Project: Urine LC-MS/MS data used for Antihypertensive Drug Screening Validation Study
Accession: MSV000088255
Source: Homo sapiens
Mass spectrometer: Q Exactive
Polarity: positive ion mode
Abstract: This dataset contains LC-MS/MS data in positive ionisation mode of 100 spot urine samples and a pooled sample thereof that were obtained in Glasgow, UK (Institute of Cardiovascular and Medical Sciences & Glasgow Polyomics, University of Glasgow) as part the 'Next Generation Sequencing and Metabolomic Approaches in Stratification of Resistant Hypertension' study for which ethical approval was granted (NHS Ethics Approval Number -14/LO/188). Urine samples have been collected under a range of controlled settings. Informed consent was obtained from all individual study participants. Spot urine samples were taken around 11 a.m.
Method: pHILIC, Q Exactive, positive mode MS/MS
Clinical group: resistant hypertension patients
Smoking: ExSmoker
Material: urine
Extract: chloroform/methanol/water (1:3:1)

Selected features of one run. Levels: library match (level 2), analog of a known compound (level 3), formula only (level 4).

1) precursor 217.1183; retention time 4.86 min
Vs, over 50%: 112.0757 [C6H10NO+ (loss of C3H7NO3)]; 84.0444; 70.0650 [C4H8N+ (loss of C5H9NO4)]. S, 15 to 50%: 175.1070 [C7H15N2O3+ (loss of C2H2O)]; 171.1130 [C8H15N2O2+ (loss of CH2O2)]; 158.0810 [C7H12NO3+ (loss of C2H5NO)]; 157.0979 [C7H13N2O2+ (loss of C2H4O2)]; 130.0501; 129.1015 [C6H13N2O+ (loss of C3H4O3)]. M, 4 to 15%: 217.1192 [C9H17N2O4+ (precursor)]; 199.1078 [C9H15N2O3+ (loss of H2O)]; 115.0870 [C5H11N2O+ (loss of C4H6O3)]; 111.0921; 84.0810 [C5H10N+ (loss of C4H7NO4)]; 56.0498. W, up to 4%: 208.2183; 186.9002; 172.0600; 105.8984; 85.0278 [C4H5O2+ (loss of C5H12N2O2)].
Identity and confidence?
C9H16N2O4, [M+H]+: 2,5-Bis(acetylamino)pentanoic acid or an isomer (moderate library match). N(CCCC(NC(C)=O)C(=O)O)C(C)=O. Belongs to Carboxylic acids and derivatives.

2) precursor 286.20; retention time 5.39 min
Vs, over 50%: 85.0285 [C4H5O2+]. S, 15 to 50%: 286.2023 [C15H28NO4+ (precursor)]. M, 4 to 15%: 227.1267; 115.0506; 60.0810 [C3H10N+]; 55.0547 [C4H7+]. W, up to 4%: 241.0643; 159.0224; 144.1012; 125.0227; 97.1010; 88.0212; 72.0444; 57.0336.
What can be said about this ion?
Fragments are those of a acylcarnitine. Mass fits CAR 8:1, C15H27NO4, as [M+H]+. The chain is known only by its carbons and double bonds.

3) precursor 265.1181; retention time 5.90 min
Vs, over 50%: 130.0501 [C5H8NO3+ (*C(CCC(N)=O)C(=O)O)]; 91.0543 [C7H7+ benzyl/tropylium]; 84.0445 [C4H6NO+ (loss of C9H11NO3)]. S, 15 to 50%: 147.0767 [C5H11N2O3+ (*NC(CCC(N)=O)C(=O)O)]. M, 4 to 15%: 136.0754 [C8H10NO+ (*NC(=O)Cc1ccccc1)]; 129.0652 [C5H9N2O2+ (loss of C8H8O2)]; 83.0600 [C4H7N2+ (loss of C9H10O4)]; 65.0388; 56.0499 [C3H6N+]. W, up to 4%: 248.0943; 102.0547 [C4H8NO2+ (loss of C9H9NO2)]; 101.0714 [C4H9N2O+ (loss of C9H8O3)].
Annotation?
Phenylacetylglutamine, C13H16N2O4, [M+H]+, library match (level 2). SMILES NC(=O)CCC(NC(=O)Cc1ccccc1)C(=O)O. (Organic acids and derivatives > Carboxylic acids and derivatives)

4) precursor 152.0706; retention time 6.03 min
Vs, over 50%: 152.0711 [C8H10NO2+ (precursor)]; 110.0598 [C6H8NO+ (loss of C2H2O)]. S, 15 to 50%: 130.0501; 111.0442 [C6H7O2+ (loss of C2H3N)]; 65.0387 [C5H5+ (loss of C3H5NO2)]. M, 4 to 15%: 121.9666; 105.0336; 92.0497 [C6H6N+ (loss of C2H4O2)]; 86.0597. W, up to 4%: 147.0768; 138.0908; 134.0609 [C8H8NO+ (loss of H2O)]; 131.0632; 131.0532; 129.0668; 125.0068; 124.0761; 123.9648; 94.0415; 93.0333 [C6H5O+ (loss of C2H5NO)]; 91.0543; 82.0652 [C5H8N+ (loss of C3H2O2)].
Best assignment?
[M+H]+ of C8H9NO2. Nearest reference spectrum 2-Acetamidophenol, CC(=O)Nc1ccccc1O; the fit is partial, so an isomer is as likely. Alternative with the same formula: Acetaminophen (CC(=O)Nc1ccc(O)cc1). Class: Benzene and substituted derivatives.
